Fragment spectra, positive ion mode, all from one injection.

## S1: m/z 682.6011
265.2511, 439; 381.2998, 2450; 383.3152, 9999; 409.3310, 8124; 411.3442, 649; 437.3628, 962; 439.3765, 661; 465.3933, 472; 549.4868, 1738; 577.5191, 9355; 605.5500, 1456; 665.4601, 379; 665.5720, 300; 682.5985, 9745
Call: Lipid: TG 38:1 (C41H76O6, [M+NH4]+). Only the total of carbons and double bonds is known. Eluted at 8.8 min.
Peak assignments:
- 682.5985: precursor
- 605.5500: C39H73O4+ (loss of C2H7NO2)
- 577.5191: C37H69O4+
- 549.4868: C35H65O4+
- 465.3933: C29H53O4+
- 439.3765: C27H51O4+
- 437.3628: C27H49O4+
- 411.3442: C25H47O4+
- 409.3310: C25H45O4+
- 383.3152: C23H43O4+
- 381.2998: C23H41O4+
- 265.2511: C18H33O+

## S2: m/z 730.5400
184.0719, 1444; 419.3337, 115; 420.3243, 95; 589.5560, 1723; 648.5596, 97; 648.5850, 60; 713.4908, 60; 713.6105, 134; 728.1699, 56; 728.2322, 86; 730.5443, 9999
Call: Fragments are those of a phosphatidylcholine. Mass fits PC 32:2, C40H76NO8P, as [M+H]+. Eluted at 8.8 min.
Peak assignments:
- 730.5443: precursor
- 589.5560: C39H73O3+
- 420.3243: C22H47NO4P+
- 184.0719: C5H15NO4P+

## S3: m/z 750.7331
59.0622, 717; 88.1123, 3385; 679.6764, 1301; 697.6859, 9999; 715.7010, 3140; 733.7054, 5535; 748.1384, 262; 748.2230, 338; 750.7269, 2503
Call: Composition C48H96NO4+; not identified further. Eluted at 8.8 min.
Peak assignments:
- 750.7269: precursor
- 733.7054: C48H93O4+ (loss of NH3)
- 697.6859: C48H89O2+ (loss of 2 H2O + NH3)
- 679.6764: C48H87O+ (loss of H9NO3)

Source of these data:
Species: Aedes albopictus
Sample metadata: treatment: long day photoperiod (16h light:8h dark), non-diapause; material: eggs; time: 11 days post-oviposition; method: QTOF positive mode
Title: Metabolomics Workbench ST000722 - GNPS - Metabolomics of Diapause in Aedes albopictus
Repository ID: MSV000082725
